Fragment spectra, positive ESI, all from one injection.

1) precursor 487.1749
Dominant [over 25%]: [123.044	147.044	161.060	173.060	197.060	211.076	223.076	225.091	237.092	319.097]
Unknown. RT = 9.4 min

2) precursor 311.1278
Dominant [over 25%]: [123.044 [C7H7O2+]	137.060 [C8H9O2+]]
Intermediate [5 to 25%]: [131.049 [C9H7O+]	135.044 [C8H7O2+]	149.060 [C9H9O2+]	151.076 [C9H11O2+]	163.075 [C10H11O2+]	169.065 [C12H9O+]	175.076 [C11H11O2+]	233.096 [C17H13O+]]
Composition C19H19O4+; not identified further. Estimated probability 1.00. RT = 9.4 min

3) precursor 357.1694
Dominant [over 25%]: [123.044 [C7H7O2+]	137.060 [C8H9O2+]]
Intermediate [5 to 25%]: [135.044 [C8H7O2+]	145.065 [C10H9O+]	147.044 [C9H7O2+]	151.075 [C9H11O2+]	163.075 [C10H11O2+]	169.065 [C12H9O+]	175.076 [C11H11O2+]	177.091 [C11H13O2+]]
Composition C21H25O5+; not identified further. Estimated probability 0.93. RT = 9.5 min

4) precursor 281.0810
Dominant [over 25%]: [59.049	69.033 [C4H5O+]	125.023 [C6H5O3+]	179.086 [C14H11+]	189.070 [C15H9+]	207.080 [C15H11O+]	210.068 [C14H10O2+•]	213.054 [C13H9O3+]	217.065 [C16H9O+]	235.076 [C16H11O2+]]
Composition C17H13O4+; not identified further. Possibly formed in the source. Estimated probability 0.99. RT = 9.5 min

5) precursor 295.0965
Dominant [over 25%]: [103.054 [C8H7+]	123.044 [C7H7O2+]	131.049 [C9H7O+]	135.044 [C8H7O2+]	147.044 [C9H7O2+]	163.039 [C9H7O3+]]
Intermediate [5 to 25%]: [119.049 [C8H7O+]	129.069 [C10H9+]	157.065 [C11H9O+]	185.060 [C12H9O2+]]
Composition C18H15O4+; not identified further. Estimated probability 0.99. RT = 9.5 min

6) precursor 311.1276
Dominant [over 25%]: [123.044 [C7H7O2+]	137.060 [C8H9O2+]]
Intermediate [5 to 25%]: [131.049 [C9H7O+]	135.044 [C8H7O2+]	149.060 [C9H9O2+]	151.075 [C9H11O2+]	163.075 [C10H11O2+]	169.065 [C12H9O+]	233.096 [C17H13O+]	251.107 [C17H15O2+]]
Composition C19H19O4+; not identified further. Estimated probability 1.00. RT = 9.6 min

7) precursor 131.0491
Dominant [over 25%]: [95.049	103.054 [C8H7+]]
Intermediate [5 to 25%]: [71.929	72.937	77.038 [C6H5+]	91.054]
Minor [up to 5%]: [89.939	107.950	115.964	131.049 [C9H7O+ precursor]]
Composition C9H7O+; not identified further. Estimated probability 1.00. RT = 9.6 min

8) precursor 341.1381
Dominant [over 25%]: [91.054 [C7H7+]	103.054 [C8H7+]	117.070 [C9H9+]	119.049 [C8H7O+]	131.049 [C9H7O+]	132.057 [C9H8O+•]	145.065 [C10H9O+]	147.044 [C9H7O2+]]
Intermediate [5 to 25%]: [120.057 [C8H8O+•]	148.052 [C9H8O2+•]]
Composition C20H21O5+; not identified further. Estimated probability 1.00. RT = 9.6 min

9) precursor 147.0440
Dominant [over 25%]: [64.927	91.054 [C7H7+]]
Intermediate [5 to 25%]: [65.038 [C5H5+]	105.954	119.049 [C8H7O+]]
Minor [up to 5%]: [79.054	123.964	147.044 [C9H7O2+ precursor]]
Composition C9H7O2+; not identified further. Estimated probability 1.00. RT = 9.6 min

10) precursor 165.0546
Dominant [over 25%]: [67.054 [C5H7+]	91.054 [C7H7+]	119.049 [C8H7O+]]
Intermediate [5 to 25%]: [65.038 [C5H5+]	68.997 [C3HO2+]	95.049 [C6H7O+]	137.060 [C8H9O2+]	147.044 [C9H7O2+]]
Minor [up to 5%]: [79.054	81.070 [C6H9+]]
Composition C9H9O3+; not identified further. Estimated probability 1.00. RT = 9.6 min

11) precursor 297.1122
Dominant [over 25%]: [91.054 [C7H7+]	119.049 [C8H7O+]	137.060 [C8H9O2+]	147.044 [C9H7O2+]	159.080 [C11H11O+]]
Intermediate [5 to 25%]: [123.044 [C7H7O2+]	131.085 [C10H11+]	133.065 [C9H9O+]	141.070 [C11H9+]	145.065 [C10H9O+]]
Composition C18H17O4+; not identified further. Estimated probability 0.99. RT = 9.6 min

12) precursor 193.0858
Dominant [over 25%]: [67.054 [C5H7+]	91.054 [C7H7+]	119.049 [C8H7O+]	123.044 [C7H7O2+]]
Intermediate [5 to 25%]: [57.070 [C4H9+]	81.069 [C6H9+]	103.054 [C8H7+]	105.070 [C8H9+]	137.060 [C8H9O2+]	147.044 [C9H7O2+]]
Composition C11H13O3+; not identified further. Estimated probability 1.00. RT = 9.6 min

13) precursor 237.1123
Dominant [over 25%]: [67.054 [C5H7+]	68.997 [C3HO2+]	93.033 [C6H5O+]]
Intermediate [5 to 25%]: [55.934	57.070 [C4H9+]	65.038 [C5H5+]	107.049 [C7H7O+]	111.044 [C6H7O2+]	119.049 [C8H7O+]	135.044 [C8H7O2+]]
Likely formula C13H16O4 ([M+H]+, ion C13H17O4+). Estimated probability 0.96. RT = 9.6 min

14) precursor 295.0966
Dominant [over 25%]: [103.054 [C8H7+]	119.049 [C8H7O+]	123.044 [C7H7O2+]	135.044 [C8H7O2+]	147.044 [C9H7O2+]	185.060 [C12H9O2+]	203.085 [C16H11+]	231.081 [C17H11O+]	249.091 [C17H13O2+]]
Intermediate [5 to 25%]: [131.049 [C9H7O+]]
Composition C18H15O4+; not identified further. Estimated probability 0.99. RT = 9.6 min

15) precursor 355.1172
Dominant [over 25%]: [103.054 [C8H7+]	119.049 [C8H7O+]	123.044 [C7H7O2+]	131.049 [C9H7O+]	135.044 [C8H7O2+]	147.044 [C9H7O2+]	149.060 [C9H9O2+]	185.060 [C12H9O2+]]
Intermediate [5 to 25%]: [91.054 [C7H7+]	163.039 [C9H7O3+]]
Likely formula C20H18O6 ([M+H]+, ion C20H19O6+). Estimated probability 0.76. RT = 9.6 min

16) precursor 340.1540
Dominant [over 25%]: [85.064 [C5H9O+]	183.068 [C12H9NO+•]	224.107 [C15H14NO+]]
Intermediate [5 to 25%]: [118.065 [C8H8N+]	196.111 [C14H14N+]	223.099	254.082 [C15H12NO3+]	255.089 [C15H13NO3+•]	299.114]
Minor [up to 5%]: [226.089]
Best ion formula, uncertain: C20H22NO4+. Estimated probability 0.51. RT = 9.6 min

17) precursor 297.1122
Dominant [over 25%]: [91.054 [C7H7+]	103.054 [C8H7+]	119.049 [C8H7O+]	120.057 [C8H8O+•]	121.064 [C8H9O+]	131.049 [C9H7O+]	147.044 [C9H7O2+]	147.080 [C10H11O+]	148.052 [C9H8O2+•]	215.034 [C12H7O4+]]
Composition C18H17O4+; not identified further. Estimated probability 1.00. RT = 9.6 min

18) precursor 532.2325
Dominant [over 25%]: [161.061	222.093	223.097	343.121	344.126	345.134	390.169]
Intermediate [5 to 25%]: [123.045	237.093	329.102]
No confident match or formula. RT = 9.7 min

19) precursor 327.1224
Dominant [over 25%]: [91.054 [C7H7+]	103.054 [C8H7+]	105.070 [C8H9+]	107.049 [C7H7O+]	119.049 [C8H7O+]	121.064 [C8H9O+]	131.049 [C9H7O+]	133.065 [C9H9O+]	134.073 [C9H10O+•]	161.060 [C10H9O2+]]
Composition C19H19O5+; not identified further. Estimated probability 0.99. RT = 9.8 min

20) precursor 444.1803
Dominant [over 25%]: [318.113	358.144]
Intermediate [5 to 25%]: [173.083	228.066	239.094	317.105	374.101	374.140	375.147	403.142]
No confident match or formula. RT = 9.8 min

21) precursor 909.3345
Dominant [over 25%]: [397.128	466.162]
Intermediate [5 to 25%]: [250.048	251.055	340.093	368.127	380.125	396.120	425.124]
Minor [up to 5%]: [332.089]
No confident match or formula. RT = 9.9 min

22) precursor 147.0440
Dominant [over 25%]: [64.927	91.054 [C7H7+]]
Intermediate [5 to 25%]: [65.038 [C5H5+]	105.954	119.049 [C8H7O+]]
Minor [up to 5%]: [79.054	123.964	147.044 [C9H7O2+ precursor]]
Composition C9H7O2+; not identified further. Estimated probability 1.00. RT = 9.9 min

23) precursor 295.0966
Dominant [over 25%]: [91.054 [C7H7+]	103.054 [C8H7+]	119.049 [C8H7O+]	123.044 [C7H7O2+]	131.049 [C9H7O+]	137.060 [C8H9O2+]	147.044 [C9H7O2+]	148.052 [C9H8O2+•]	149.060 [C9H9O2+]	161.060 [C10H9O2+]]
Composition C18H15O4+; not identified further. Estimated probability 0.96. RT = 9.9 min

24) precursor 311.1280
Dominant [over 25%]: [123.044 [C7H7O2+]]
Intermediate [5 to 25%]: [91.054 [C7H7+]	103.054 [C8H7+]	105.069 [C8H9+]	119.049 [C8H7O+]	121.065 [C8H9O+]	131.049 [C9H7O+]	133.065 [C9H9O+]	147.044 [C9H7O2+]	209.117]
Composition C19H19O4+; not identified further. Estimated probability 1.00. RT = 10.0 min

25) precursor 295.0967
Dominant [over 25%]: [103.054 [C8H7+]	119.049 [C8H7O+]	123.044 [C7H7O2+]	131.049 [C9H7O+]	135.044 [C8H7O2+]	147.044 [C9H7O2+]	148.052 [C9H8O2+•]	203.085 [C16H11+]	231.080 [C17H11O+]	249.091 [C17H13O2+]]
Composition C18H15O4+; not identified further. Estimated probability 1.00. RT = 10.0 min

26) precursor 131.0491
Dominant [over 25%]: [95.049	103.054 [C8H7+]]
Intermediate [5 to 25%]: [71.929	77.038 [C6H5+]	115.964]
Minor [up to 5%]: [53.038	72.937	91.054	107.950	131.049 [C9H7O+ precursor]]
Composition C9H7O+; not identified further. Estimated probability 1.00. May be an in-source fragment of scan 23. RT = 10.0 min

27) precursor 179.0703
Dominant [over 25%]: [55.934	91.054 [C7H7+]	119.049 [C8H7O+]]
Intermediate [5 to 25%]: [65.038 [C5H5+]	67.054 [C5H7+]	95.049 [C6H7O+]	96.961	128.951	147.044 [C9H7O2+]]
Minor [up to 5%]: [114.971]
Composition C10H11O3+; not identified further. Estimated probability 1.00. RT = 10.0 min.
Chance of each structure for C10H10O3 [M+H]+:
0.06 Coniferyl aldehyde, COc1cc(C=CC=O)ccc1O
0.05 CC=CC1=CC(=O)C(OC)=CC1=O (in silico)
0.89 other

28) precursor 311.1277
Dominant [over 25%]: [91.054 [C7H7+]	119.049 [C8H7O+]	131.086 [C10H11+]	143.086 [C11H11+]	147.044 [C9H7O2+]	153.055 [C8H9O3+]	159.081 [C11H11O+]	171.081 [C12H11O+]]
Intermediate [5 to 25%]: [250.063 [C16H10O3+•]	251.107 [C17H15O2+]]
Composition C19H19O4+; not identified further. Estimated probability 0.99. RT = 10.0 min

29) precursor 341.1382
Dominant [over 25%]: [103.054 [C8H7+]	119.049 [C8H7O+]	123.044 [C7H7O2+]	131.049 [C9H7O+]	135.044 [C8H7O2+]	147.044 [C9H7O2+]	149.060 [C9H9O2+]	163.039 [C9H7O3+]]
Intermediate [5 to 25%]: [133.065 [C9H9O+]	185.060 [C12H9O2+]]
Composition C20H21O5+; not identified further. Estimated probability 1.00. RT = 10.0 min

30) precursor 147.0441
Dominant [over 25%]: [91.054 [C7H7+]]
Intermediate [5 to 25%]: [64.927	65.038 [C5H5+]	119.049 [C8H7O+]]
Minor [up to 5%]: [123.964]
Composition C9H7O2+; not identified further. Estimated probability 1.00. RT = 10.0 min

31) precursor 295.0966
Dominant [over 25%]: [103.054 [C8H7+]	123.044 [C7H7O2+]	131.049 [C9H7O+]	135.044 [C8H7O2+]	147.044 [C9H7O2+]	163.039 [C9H7O3+]]
Intermediate [5 to 25%]: [119.049 [C8H7O+]	129.070 [C10H9+]	148.052 [C9H8O2+•]	185.060 [C12H9O2+]]
Likely formula C18H14O4 ([M+H]+, ion C18H15O4+). Estimated probability 0.78. RT = 10.0 min

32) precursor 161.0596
Dominant [over 25%]: [78.930	79.054 [C6H7+]	103.054 [C8H7+]	105.070 [C8H9+]	115.054 [C9H7+]	133.065 [C9H9O+]]
Intermediate [5 to 25%]: [91.054 [C7H7+]	95.049 [C6H7O+]	96.941	146.084]
Composition C10H9O2+; not identified further. Possibly formed in the source. Estimated probability 1.00. RT = 10.1 min

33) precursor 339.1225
Dominant [over 25%]: [213.091 [C14H13O2+]	237.091 [C16H13O2+]	241.050 [C14H9O4+]	241.086 [C15H13O3+]	242.057 [C14H10O4+•]]
Intermediate [5 to 25%]: [197.096 [C14H13O+]	209.096 [C15H13O+]	219.080 [C16H11O+]	264.078 [C17H12O3+•]	270.088 [C16H14O4+•]]
Composition C20H19O5+; not identified further. Estimated probability 0.99. RT = 10.1 min

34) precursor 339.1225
Dominant [over 25%]: [103.054 [C8H7+]	123.044 [C7H7O2+]	131.049 [C9H7O+]	135.044 [C8H7O2+]	147.044 [C9H7O2+]	149.060 [C9H9O2+]]
Intermediate [5 to 25%]: [119.049 [C8H7O+]	133.065 [C9H9O+]	163.039 [C9H7O3+]	185.060 [C12H9O2+]]
Best ion formula, uncertain: C20H19O5+. Estimated probability 0.78. RT = 10.1 min

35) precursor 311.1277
Dominant [over 25%]: [107.049 [C7H7O+]	123.044 [C7H7O2+]	137.060 [C8H9O2+]	147.044 [C9H7O2+]	148.052 [C9H8O2+•]	163.075 [C10H11O2+]]
Intermediate [5 to 25%]: [103.054 [C8H7+]	119.049 [C8H7O+]	131.049 [C9H7O+]	143.049 [C10H7O+]]
Composition C19H19O4+; not identified further. Estimated probability 1.00. RT = 10.1 min

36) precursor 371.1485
Dominant [over 25%]: [123.044 [C7H7O2+]	137.060 [C8H9O2+]	147.044 [C9H7O2+]]
Intermediate [5 to 25%]: [103.054 [C8H7+]	131.049 [C9H7O+]	143.049 [C10H7O+]	175.075 [C11H11O2+]	201.091 [C13H13O2+]	255.065 [C15H11O4+]	270.089 [C16H14O4+•]]
Composition C21H23O6+; not identified further. Estimated probability 0.92. RT = 10.1 min

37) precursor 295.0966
Dominant [over 25%]: [103.054 [C8H7+]	123.044 [C7H7O2+]	131.049 [C9H7O+]	161.060 [C10H9O2+]	169.065 [C12H9O+]]
Intermediate [5 to 25%]: [133.065 [C9H9O+]	141.070 [C11H9+]	147.044 [C9H7O2+]	149.060 [C9H9O2+]	187.076 [C12H11O2+]]
Composition C18H15O4+; not identified further. Estimated probability 0.96. RT = 10.1 min

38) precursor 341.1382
Dominant [over 25%]: [103.054 [C8H7+]	119.049 [C8H7O+]	123.044 [C7H7O2+]	131.049 [C9H7O+]	135.044 [C8H7O2+]	147.044 [C9H7O2+]	149.060 [C9H9O2+]	163.039 [C9H7O3+]]
Intermediate [5 to 25%]: [161.060 [C10H9O2+]	185.060 [C12H9O2+]]
Composition C20H21O5+; not identified further. Estimated probability 1.00. RT = 10.1 min

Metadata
Source: Piper
Instrument: Orbitrap ID-X
Preparation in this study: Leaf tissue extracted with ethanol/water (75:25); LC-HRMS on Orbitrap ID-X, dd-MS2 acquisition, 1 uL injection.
Material: leaf
Extract: ethanol/water 75:25
Method: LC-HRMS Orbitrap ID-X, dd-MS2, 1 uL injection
Title: Piper Plants LC-HRMS Screening
